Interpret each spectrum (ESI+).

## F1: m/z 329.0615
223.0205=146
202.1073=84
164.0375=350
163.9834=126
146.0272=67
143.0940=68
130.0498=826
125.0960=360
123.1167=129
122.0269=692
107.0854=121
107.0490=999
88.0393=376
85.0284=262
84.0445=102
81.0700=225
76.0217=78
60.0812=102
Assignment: Ion C13H17N2O4S2+, likely [M+H]+ of C13H16N2O4S2; structure open. tR 3.1 min.
Annotated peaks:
- 60.0812 C3H10N+
- 76.0217 C2H6NS+
- 81.0700 C6H9+
- 84.0445 C4H6NO+
- 85.0284 C4H5O2+
- 88.0393 C3H6NO2+
- 107.0490 C7H7O+
- 107.0854 C8H11+
- 122.0269 C3H8NO2S+
- 123.1167 C9H15+
- 125.0960 C8H13O+
- 130.0498 C5H8NO3+
- 146.0272 C5H8NO2S+
- 163.9834 C4H6NO2S2+
- 164.0375 C5H10NO3S+
- 223.0205 C6H11N2O3S2+

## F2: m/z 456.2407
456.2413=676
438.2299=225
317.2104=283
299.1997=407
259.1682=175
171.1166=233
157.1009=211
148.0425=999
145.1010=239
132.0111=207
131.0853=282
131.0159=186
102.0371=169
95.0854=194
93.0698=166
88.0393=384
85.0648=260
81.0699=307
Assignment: The ion is C23H38NO6S+. tR 3.2 min.
Annotated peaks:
- 81.0699 C6H9+
- 85.0648 C5H9O+
- 88.0393 C3H6NO2+
- 93.0698 C7H9+
- 95.0854 C7H11+
- 102.0371 C4H8NS+
- 131.0159 C5H7O2S+
- 131.0853 C10H11+
- 132.0111 C4H6NO2S+
- 145.1010 C11H13+
- 148.0425 C5H10NO2S+
- 157.1009 C12H13+
- 171.1166 C13H15+
- 259.1682 C17H23O2+
- 299.1997 C20H27O2+
- 317.2104 C20H29O3+
- 438.2299 C23H36NO5S+
- 456.2413 C23H38NO6S+ (precursor)

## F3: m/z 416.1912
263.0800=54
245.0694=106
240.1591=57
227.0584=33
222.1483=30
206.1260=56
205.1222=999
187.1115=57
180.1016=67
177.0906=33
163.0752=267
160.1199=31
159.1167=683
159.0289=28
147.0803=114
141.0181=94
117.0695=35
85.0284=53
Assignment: Ion C19H30NO9+, likely [M+NH4]+ of C19H26O9; structure open. tR 3.2 min.
Annotated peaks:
- 85.0284 C4H5O2+
- 141.0181 C6H5O4+
- 147.0803 C10H11O+
- 159.1167 C12H15+
- 163.0752 C10H11O2+
- 180.1016 C10H14NO2+
- 187.1115 C13H15O+
- 205.1222 C13H17O2+
- 240.1591 C13H22NO3+

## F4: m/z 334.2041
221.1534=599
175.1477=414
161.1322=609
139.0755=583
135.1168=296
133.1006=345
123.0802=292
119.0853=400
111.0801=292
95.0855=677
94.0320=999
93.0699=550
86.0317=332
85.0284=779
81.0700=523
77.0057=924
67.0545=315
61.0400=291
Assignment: Formula C16H31NO4S ([M+H]+), rings plus double bonds: 2. No structure assigned. tR 3.3 min.
Annotated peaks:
- 67.0545 C5H7+
- 77.0057 C2H5OS+
- 81.0700 C6H9+
- 85.0284 C4H5O2+
- 93.0699 C7H9+
- 94.0320 C2H8NOS+
- 95.0855 C7H11+
- 111.0801 C7H11O+
- 119.0853 C9H11+
- 123.0802 C8H11O+
- 133.1006 C10H13+
- 135.1168 C10H15+
- 139.0755 C8H11O2+
- 161.1322 C12H17+
- 175.1477 C13H19+
- 221.1534 C14H21O2+

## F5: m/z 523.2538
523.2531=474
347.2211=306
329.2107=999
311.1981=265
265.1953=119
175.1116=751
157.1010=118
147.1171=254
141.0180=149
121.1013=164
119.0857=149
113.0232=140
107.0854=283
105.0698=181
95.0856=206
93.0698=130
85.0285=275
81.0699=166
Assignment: Ion C27H39O10+, likely [M+H]+ of C27H38O10; structure open. tR 3.4 min.
Annotated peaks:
- 81.0699 C6H9+
- 85.0285 C4H5O2+
- 93.0698 C7H9+
- 95.0856 C7H11+
- 105.0698 C8H9+
- 107.0854 C8H11+
- 113.0232 C5H5O3+
- 119.0857 C9H11+
- 121.1013 C9H13+
- 141.0180 C6H5O4+
- 147.1171 C11H15+
- 157.1010 C12H13+
- 175.1116 C12H15O+
- 265.1953 C20H25+
- 329.2107 C21H29O3+
- 347.2211 C21H31O4+
- 523.2531 C27H39O10+ (precursor)

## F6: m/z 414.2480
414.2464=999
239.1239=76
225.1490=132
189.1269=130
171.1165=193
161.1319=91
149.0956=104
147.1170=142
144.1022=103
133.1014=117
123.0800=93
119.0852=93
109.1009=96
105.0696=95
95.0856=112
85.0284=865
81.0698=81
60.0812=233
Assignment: Ion C21H36NO7+, likely [M+H]+ of C21H35NO7; structure open. tR 3.4 min.
Annotated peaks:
- 60.0812 C3H10N+
- 81.0698 C6H9+
- 85.0284 C4H5O2+
- 95.0856 C7H11+
- 105.0696 C8H9+
- 109.1009 C8H13+
- 119.0852 C9H11+
- 123.0800 C8H11O+
- 133.1014 C10H13+
- 144.1022 C7H14NO2+
- 147.1170 C11H15+
- 149.0956 C10H13O+
- 161.1319 C12H17+
- 171.1165 C13H15+
- 189.1269 C13H17O+
- 225.1490 C13H21O3+
- 414.2464 C21H36NO7+ (precursor)

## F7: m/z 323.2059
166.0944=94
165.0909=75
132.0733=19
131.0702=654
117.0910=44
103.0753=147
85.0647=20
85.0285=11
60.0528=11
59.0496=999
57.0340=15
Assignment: Ion C15H31O7+, likely [M+H]+ of C15H30O7; structure open. tR 3.4 min.
Annotated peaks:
- 59.0496 C3H7O+
- 103.0753 C5H11O2+
- 117.0910 C6H13O2+
- 131.0702 C6H11O3+
- 165.0909 C10H13O2+
Possible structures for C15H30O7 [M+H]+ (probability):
- CC(O)COC(C)COC(C)COC(C)COC(C)C(=O)O (in silico): 0.16
- CC(O)COC(C)COC(C)COC(C)COCCC(=O)O: 0.03
- not listed: 0.81

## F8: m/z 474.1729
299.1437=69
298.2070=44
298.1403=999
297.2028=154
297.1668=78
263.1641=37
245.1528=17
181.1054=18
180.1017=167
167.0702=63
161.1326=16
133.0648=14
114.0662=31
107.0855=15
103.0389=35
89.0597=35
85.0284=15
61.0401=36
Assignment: No confident match or formula. tR 3.5 min.

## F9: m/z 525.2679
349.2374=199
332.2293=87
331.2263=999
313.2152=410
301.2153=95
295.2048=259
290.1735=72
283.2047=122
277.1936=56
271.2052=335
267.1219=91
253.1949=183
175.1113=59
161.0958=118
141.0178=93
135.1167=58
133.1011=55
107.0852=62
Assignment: Ion C27H41O10+, likely [M+H]+ of C27H40O10; structure open. tR 3.6 min.
Annotated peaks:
- 107.0852 C8H11+
- 133.1011 C10H13+
- 135.1167 C10H15+
- 141.0178 C6H5O4+
- 161.0958 C11H13O+
- 175.1113 C12H15O+
- 253.1949 C19H25+
- 267.1219 C14H19O5+
- 271.2052 C19H27O+
- 277.1936 C21H25+
- 283.2047 C20H27O+
- 295.2048 C21H27O+
- 301.2153 C20H29O2+
- 313.2152 C21H29O2+
- 331.2263 C21H31O3+
- 349.2374 C21H33O4+
Possible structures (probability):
- CC12CC(=O)C3C(CCC4CC(OC5OC(C(=O)O)C(O)C(O)C5O)CCC43C)C1CCC2C(=O)CO as [M+H]+: 0.17
- Cortolone-3-glucuronide, CC12CC(OC3OC(C(=O)O)C(O)C(O)C3O)CCC1CCC1C2C(=O)CC2(C)C1CCC2(O)C(O)CO as [M+H-H2O]+: 0.11
- CC12CC(=O)C3C(CCC4CC(O)CCC43C)C1CCC2C(=O)COC1OC(C(=O)O)C(O)C(O)C1O as [M+H]+: 0.10
- not listed: 0.62

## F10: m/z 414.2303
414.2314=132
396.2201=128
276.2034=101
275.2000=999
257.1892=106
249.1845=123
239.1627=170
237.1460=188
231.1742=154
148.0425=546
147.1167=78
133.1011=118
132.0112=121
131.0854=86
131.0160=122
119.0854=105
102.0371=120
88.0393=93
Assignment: Ion C21H36NO5S+, likely [M+H]+ of C21H35NO5S; structure open. tR 3.7 min.
Annotated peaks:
- 88.0393 C3H6NO2+
- 102.0371 C4H8NS+
- 119.0854 C9H11+
- 131.0160 C5H7O2S+
- 131.0854 C10H11+
- 132.0112 C4H6NO2S+
- 133.1011 C10H13+
- 147.1167 C11H15+
- 148.0425 C5H10NO2S+
- 231.1742 C16H23O+
- 249.1845 C16H25O2+
- 257.1892 C18H25O+
- 275.2000 C18H27O2+
- 396.2201 C21H34NO4S+
- 414.2314 C21H36NO5S+ (precursor)

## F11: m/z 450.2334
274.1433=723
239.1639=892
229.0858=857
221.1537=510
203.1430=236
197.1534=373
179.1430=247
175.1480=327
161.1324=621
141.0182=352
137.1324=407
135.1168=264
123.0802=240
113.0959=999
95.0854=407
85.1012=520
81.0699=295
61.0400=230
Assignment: Ion C20H36NO10+, likely [M+NH4]+ of C20H32O10; structure open. tR 3.7 min.
Annotated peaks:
- 81.0699 C6H9+
- 85.1012 C6H13+
- 95.0854 C7H11+
- 113.0959 C7H13O+
- 123.0802 C8H11O+
- 135.1168 C10H15+
- 137.1324 C10H17+
- 141.0182 C6H5O4+
- 161.1324 C12H17+
- 175.1480 C13H19+
- 179.1430 C12H19O+
- 197.1534 C12H21O2+
- 203.1430 C14H19O+
- 221.1537 C14H21O2+
- 229.0858 C14H13O3+
- 239.1639 C14H23O3+

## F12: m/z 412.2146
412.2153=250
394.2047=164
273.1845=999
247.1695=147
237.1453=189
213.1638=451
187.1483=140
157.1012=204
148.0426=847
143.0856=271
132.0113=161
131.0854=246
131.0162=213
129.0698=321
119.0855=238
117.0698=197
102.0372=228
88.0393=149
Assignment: The ion is C21H34NO5S+. tR 3.7 min.
Annotated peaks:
- 88.0393 C3H6NO2+
- 102.0372 C4H8NS+
- 117.0698 C9H9+
- 119.0855 C9H11+
- 129.0698 C10H9+
- 131.0162 C5H7O2S+
- 131.0854 C10H11+
- 132.0113 C4H6NO2S+
- 143.0856 C11H11+
- 148.0426 C5H10NO2S+
- 157.1012 C12H13+
- 187.1483 C14H19+
- 213.1638 C16H21+
- 247.1695 C16H23O2+
- 273.1845 C18H25O2+
- 394.2047 C21H32NO4S+
- 412.2153 C21H34NO5S+ (precursor)

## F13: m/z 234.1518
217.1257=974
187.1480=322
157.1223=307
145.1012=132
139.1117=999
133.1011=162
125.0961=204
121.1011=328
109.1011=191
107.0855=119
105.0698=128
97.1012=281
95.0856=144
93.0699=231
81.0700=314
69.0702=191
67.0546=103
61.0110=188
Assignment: Tentative composition C11H24NO2S+. tR 3.7 min.
Annotated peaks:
- 61.0110 C2H5S+
- 67.0546 C5H7+
- 69.0702 C5H9+
- 81.0700 C6H9+
- 93.0699 C7H9+
- 95.0856 C7H11+
- 97.1012 C7H13+
- 105.0698 C8H9+
- 107.0855 C8H11+
- 109.1011 C8H13+
- 121.1011 C9H13+
- 125.0961 C8H13O+
- 133.1011 C10H13+
- 139.1117 C9H15O+
- 157.1223 C9H17O2+
- 217.1257 C11H21O2S+

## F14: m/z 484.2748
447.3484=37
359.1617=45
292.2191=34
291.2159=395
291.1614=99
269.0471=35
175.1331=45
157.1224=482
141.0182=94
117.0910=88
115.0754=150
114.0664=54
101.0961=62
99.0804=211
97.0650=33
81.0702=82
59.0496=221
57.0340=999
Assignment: Ion C21H42NO11+, likely [M+NH4]+ of C21H38O11; structure open. Likely class: Organooxygen compounds. tR 3.7 min.
Annotated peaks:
- 57.0340 C3H5O+
- 59.0496 C3H7O+
- 81.0702 C6H9+
- 99.0804 C6H11O+
- 101.0961 C6H13O+
- 115.0754 C6H11O2+
- 117.0910 C6H13O2+
- 141.0182 C6H5O4+
- 157.1224 C9H17O2+
- 175.1331 C9H19O3+
- 291.2159 C15H31O5+

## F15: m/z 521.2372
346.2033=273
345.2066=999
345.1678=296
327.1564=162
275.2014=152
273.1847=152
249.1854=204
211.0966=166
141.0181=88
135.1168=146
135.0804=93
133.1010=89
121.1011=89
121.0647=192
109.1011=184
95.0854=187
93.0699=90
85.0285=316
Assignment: The ion is C27H37O10+. tR 3.8 min.
Annotated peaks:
- 85.0285 C4H5O2+
- 93.0699 C7H9+
- 95.0854 C7H11+
- 109.1011 C8H13+
- 121.0647 C8H9O+
- 121.1011 C9H13+
- 133.1010 C10H13+
- 135.0804 C9H11O+
- 135.1168 C10H15+
- 141.0181 C6H5O4+
- 211.0966 C11H15O4+
- 249.1854 C16H25O2+
- 273.1847 C18H25O2+
- 275.2014 C18H27O2+
- 345.1678 C20H25O5+
- 345.2066 C21H29O4+

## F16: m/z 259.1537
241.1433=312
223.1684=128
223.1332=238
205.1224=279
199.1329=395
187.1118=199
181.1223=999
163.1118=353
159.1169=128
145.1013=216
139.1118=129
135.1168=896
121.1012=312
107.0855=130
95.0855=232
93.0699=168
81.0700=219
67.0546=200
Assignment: Ion C13H23O5+, likely [M+H]+ of C13H22O5; structure open. tR 3.8 min.
Annotated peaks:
- 67.0546 C5H7+
- 81.0700 C6H9+
- 93.0699 C7H9+
- 95.0855 C7H11+
- 107.0855 C8H11+
- 121.1012 C9H13+
- 135.1168 C10H15+
- 139.1118 C9H15O+
- 145.1013 C11H13+
- 159.1169 C12H15+
- 163.1118 C11H15O+
- 181.1223 C11H17O2+
- 187.1118 C13H15O+
- 199.1329 C11H19O3+
- 205.1224 C13H17O2+
- 223.1332 C13H19O3+
- 241.1433 C13H21O4+
Possible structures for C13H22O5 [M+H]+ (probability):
- 7-[(2R,5R)-5-(carboxymethyl)oxolan-2-yl]heptanoic acid, O=C(O)CCCCCCC1CCC(CC(=O)O)O1: 0.38
- not listed: 0.62

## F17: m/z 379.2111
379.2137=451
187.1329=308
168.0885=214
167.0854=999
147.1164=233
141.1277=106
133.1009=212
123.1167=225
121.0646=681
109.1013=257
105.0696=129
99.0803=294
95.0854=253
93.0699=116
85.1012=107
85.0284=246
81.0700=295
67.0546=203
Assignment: The ion is C21H31O6+. tR 3.8 min.
Annotated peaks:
- 67.0546 C5H7+
- 81.0700 C6H9+
- 85.0284 C4H5O2+
- 85.1012 C6H13+
- 93.0699 C7H9+
- 95.0854 C7H11+
- 99.0803 C6H11O+
- 105.0696 C8H9+
- 109.1013 C8H13+
- 121.0646 C8H9O+
- 123.1167 C9H15+
- 133.1009 C10H13+
- 141.1277 C9H17O+
- 147.1164 C11H15+
- 167.0854 C13H11+
- 187.1329 C10H19O3+
- 379.2137 C21H31O6+ (precursor)

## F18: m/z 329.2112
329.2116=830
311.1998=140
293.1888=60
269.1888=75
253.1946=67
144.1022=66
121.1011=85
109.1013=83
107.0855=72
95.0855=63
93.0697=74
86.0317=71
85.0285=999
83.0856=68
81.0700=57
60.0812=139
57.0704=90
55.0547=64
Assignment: The ion is C21H29O3+. tR 3.8 min.
Annotated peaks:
- 55.0547 C4H7+
- 57.0704 C4H9+
- 81.0700 C6H9+
- 83.0856 C6H11+
- 85.0285 C4H5O2+
- 93.0697 C7H9+
- 95.0855 C7H11+
- 107.0855 C8H11+
- 109.1013 C8H13+
- 121.1011 C9H13+
- 253.1946 C19H25+
- 269.1888 C19H25O+
- 293.1888 C21H25O+
- 311.1998 C21H27O2+
- 329.2116 C21H29O3+ (precursor)

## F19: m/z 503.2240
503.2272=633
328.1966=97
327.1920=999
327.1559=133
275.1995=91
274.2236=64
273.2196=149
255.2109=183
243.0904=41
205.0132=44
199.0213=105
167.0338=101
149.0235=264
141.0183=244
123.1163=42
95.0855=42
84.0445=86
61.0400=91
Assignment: Ion C25H36NaO9+, likely [M+Na]+ of C25H36O9; structure open. tR 4.0 min.
Annotated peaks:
- 95.0855 C7H11+
- 123.1163 C9H15+
- 141.0183 C6H5O4+
- 149.0235 C8H5O3+
- 167.0338 C8H7O4+
- 199.0213 C6H8NaO6+
- 255.2109 C19H27+
- 273.2196 C17H30NaO+
- 327.1559 C18H24NaO4+
- 327.1920 C19H28NaO3+
- 503.2272 C25H36NaO9+ (precursor)

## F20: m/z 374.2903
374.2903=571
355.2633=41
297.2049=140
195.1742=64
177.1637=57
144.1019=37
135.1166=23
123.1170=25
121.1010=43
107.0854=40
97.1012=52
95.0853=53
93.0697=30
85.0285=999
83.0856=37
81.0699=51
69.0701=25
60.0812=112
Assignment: CAR 13:0;O, C20H39NO5, [M+H]+; acylcarnitine by its class-specific fragments. tR 4.1 min.
Annotated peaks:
- 60.0812 C3H10N+
- 81.0699 C6H9+
- 85.0285 C4H5O2+
- 95.0853 C7H11+
- 97.1012 C7H13+
- 121.1010 C9H13+
- 177.1637 C13H21+
- 195.1742 C13H23O+
- 297.2049 C17H29O4+
- 374.2903 C20H40NO5+ (precursor)

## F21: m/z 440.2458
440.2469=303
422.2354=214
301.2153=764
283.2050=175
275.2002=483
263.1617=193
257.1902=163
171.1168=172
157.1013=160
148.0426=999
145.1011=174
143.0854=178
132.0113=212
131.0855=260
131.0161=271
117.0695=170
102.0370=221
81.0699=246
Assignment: The ion is C23H38NO5S+. tR 4.1 min.
Annotated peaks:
- 81.0699 C6H9+
- 102.0370 C4H8NS+
- 117.0695 C9H9+
- 131.0161 C5H7O2S+
- 131.0855 C10H11+
- 132.0113 C4H6NO2S+
- 143.0854 C11H11+
- 145.1011 C11H13+
- 148.0426 C5H10NO2S+
- 157.1013 C12H13+
- 171.1168 C13H15+
- 257.1902 C18H25O+
- 275.2002 C18H27O2+
- 283.2050 C20H27O+
- 301.2153 C20H29O2+
- 422.2354 C23H36NO4S+
- 440.2469 C23H38NO5S+ (precursor)

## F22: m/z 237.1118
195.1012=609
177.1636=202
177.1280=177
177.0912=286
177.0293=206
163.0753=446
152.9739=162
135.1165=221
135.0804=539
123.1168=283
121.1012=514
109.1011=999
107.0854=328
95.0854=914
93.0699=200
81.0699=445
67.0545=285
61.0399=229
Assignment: The ion is C13H17O4+. tR 4.1 min.
Annotated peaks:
- 67.0545 C5H7+
- 81.0699 C6H9+
- 93.0699 C7H9+
- 95.0854 C7H11+
- 107.0854 C8H11+
- 109.1011 C8H13+
- 121.1012 C9H13+
- 123.1168 C9H15+
- 135.0804 C9H11O+
- 135.1165 C10H15+
- 163.0753 C10H11O2+
- 177.0912 C11H13O2+
- 195.1012 C11H15O3+

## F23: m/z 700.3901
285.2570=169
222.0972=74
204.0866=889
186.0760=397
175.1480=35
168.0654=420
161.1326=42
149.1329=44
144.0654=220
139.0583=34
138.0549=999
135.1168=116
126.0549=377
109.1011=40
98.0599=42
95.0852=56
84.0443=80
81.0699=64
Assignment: The ion is C35H58NO13+. tR 4.1 min.
Annotated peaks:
- 81.0699 C6H9+
- 84.0443 C4H6NO+
- 95.0852 C7H11+
- 98.0599 C5H8NO+
- 109.1011 C8H13+
- 126.0549 C6H8NO2+
- 135.1168 C10H15+
- 138.0549 C7H8NO2+
- 144.0654 C6H10NO3+
- 149.1329 C11H17+
- 161.1326 C12H17+
- 168.0654 C8H10NO3+
- 186.0760 C8H12NO4+
- 204.0866 C8H14NO5+
- 222.0972 C8H16NO6+
- 285.2570 C21H33+

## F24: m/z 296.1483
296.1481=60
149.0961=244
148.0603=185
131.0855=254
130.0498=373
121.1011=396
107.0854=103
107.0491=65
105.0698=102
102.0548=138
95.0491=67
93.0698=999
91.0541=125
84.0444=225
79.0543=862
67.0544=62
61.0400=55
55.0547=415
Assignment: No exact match. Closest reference: FA 10:3 amide of glutamine ([M+H]+ 295.1652), shifted by +0.9840 (+O -HN). Ion C15H22NO5+, neutral C15H21NO5. Treat the relationship as a lead only. tR 4.1 min.
Annotated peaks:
- 55.0547 C4H7+
- 67.0544 C5H7+
- 79.0543 C6H7+
- 84.0444 C4H6NO+
- 91.0541 C7H7+
- 93.0698 C7H9+
- 95.0491 C6H7O+
- 102.0548 C4H8NO2+
- 105.0698 C8H9+
- 107.0491 C7H7O+
- 107.0854 C8H11+
- 121.1011 C9H13+
- 130.0498 C5H8NO3+
- 131.0855 C10H11+
- 148.0603 C5H10NO4+
- 149.0961 C10H13O+
- 296.1481 C15H22NO5+ (precursor)

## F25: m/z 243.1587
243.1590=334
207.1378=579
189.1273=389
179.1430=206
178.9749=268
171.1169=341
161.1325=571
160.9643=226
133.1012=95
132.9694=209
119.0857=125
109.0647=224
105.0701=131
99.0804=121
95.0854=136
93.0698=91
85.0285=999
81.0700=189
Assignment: Ion C13H23O4+, likely [M+H]+ of C13H22O4; structure open. tR 4.2 min.
Annotated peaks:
- 81.0700 C6H9+
- 85.0285 C4H5O2+
- 93.0698 C7H9+
- 95.0854 C7H11+
- 99.0804 C6H11O+
- 105.0701 C8H9+
- 109.0647 C7H9O+
- 119.0857 C9H11+
- 133.1012 C10H13+
- 161.1325 C12H17+
- 171.1169 C13H15+
- 179.1430 C12H19O+
- 189.1273 C13H17O+
- 207.1378 C13H19O2+
- 243.1590 C13H23O4+ (precursor)

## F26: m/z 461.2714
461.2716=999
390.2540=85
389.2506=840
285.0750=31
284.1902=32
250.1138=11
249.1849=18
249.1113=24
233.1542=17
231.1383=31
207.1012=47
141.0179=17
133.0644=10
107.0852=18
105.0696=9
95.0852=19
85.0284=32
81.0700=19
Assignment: Ion C21H42NaO9+, likely [M+Na]+ of C21H42O9; structure open. Another ion of the same compound would help confirm this. tR 4.2 min.
Annotated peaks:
- 207.1012 C12H15O3+
- 389.2506 C18H38NaO7+
- 461.2716 C21H42NaO9+ (precursor)

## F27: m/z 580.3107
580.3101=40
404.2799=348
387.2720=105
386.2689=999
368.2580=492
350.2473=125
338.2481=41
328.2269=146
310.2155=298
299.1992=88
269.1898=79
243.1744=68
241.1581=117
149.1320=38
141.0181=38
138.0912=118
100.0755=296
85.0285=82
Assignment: The ion is C30H46NO10+. tR 4.2 min.
Annotated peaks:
- 85.0285 C4H5O2+
- 100.0755 C5H10NO+
- 138.0912 C8H12NO+
- 241.1581 C17H21O+
- 243.1744 C17H23O+
- 269.1898 C19H25O+
- 299.1992 C20H27O2+
- 310.2155 C21H28NO+
- 328.2269 C21H30NO2+
- 338.2481 C23H32NO+
- 350.2473 C24H32NO+
- 368.2580 C24H34NO2+
- 386.2689 C24H36NO3+
- 404.2799 C24H38NO4+
- 580.3101 C30H46NO10+ (precursor)

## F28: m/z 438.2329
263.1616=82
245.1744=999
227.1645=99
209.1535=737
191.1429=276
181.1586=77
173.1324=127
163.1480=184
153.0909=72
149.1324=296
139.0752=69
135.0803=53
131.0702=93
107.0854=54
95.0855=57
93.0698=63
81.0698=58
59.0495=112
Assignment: Ion C19H36NO10+, likely [M+NH4]+ of C19H32O10; structure open. tR 4.3 min.
Annotated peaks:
- 59.0495 C3H7O+
- 81.0698 C6H9+
- 93.0698 C7H9+
- 95.0855 C7H11+
- 107.0854 C8H11+
- 131.0702 C6H11O3+
- 135.0803 C9H11O+
- 139.0752 C8H11O2+
- 149.1324 C11H17+
- 153.0909 C9H13O2+
- 163.1480 C12H19+
- 173.1324 C13H17+
- 181.1586 C12H21O+
- 191.1429 C13H19O+
- 209.1535 C13H21O2+
- 227.1645 C13H23O3+
- 245.1744 C13H25O4+

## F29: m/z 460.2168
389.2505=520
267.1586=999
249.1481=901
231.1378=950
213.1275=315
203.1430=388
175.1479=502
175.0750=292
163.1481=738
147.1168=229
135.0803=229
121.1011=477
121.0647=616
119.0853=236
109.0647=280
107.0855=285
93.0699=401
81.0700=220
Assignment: Ion C21H34NO10+, likely [M+NH4]+ of C21H30O10; structure open. tR 4.3 min.
Annotated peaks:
- 81.0700 C6H9+
- 93.0699 C7H9+
- 107.0855 C8H11+
- 109.0647 C7H9O+
- 119.0853 C9H11+
- 121.0647 C8H9O+
- 121.1011 C9H13+
- 135.0803 C9H11O+
- 147.1168 C11H15+
- 163.1481 C12H19+
- 175.0750 C11H11O2+
- 175.1479 C13H19+
- 203.1430 C14H19O+
- 213.1275 C15H17O+
- 231.1378 C15H19O2+
- 249.1481 C15H21O3+
- 267.1586 C15H23O4+

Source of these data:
Organism: Homo sapiens
Acquired on: Q Exactive
Preparation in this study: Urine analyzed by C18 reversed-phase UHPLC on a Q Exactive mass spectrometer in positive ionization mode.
Method: C18 RP-UHPLC positive mode, Q Exactive
Material: urine
Clinical group: healthy
Study: SEED Grants - - Urine
Keywords: GNPS, Urine, SEED Grants, Metabolomics
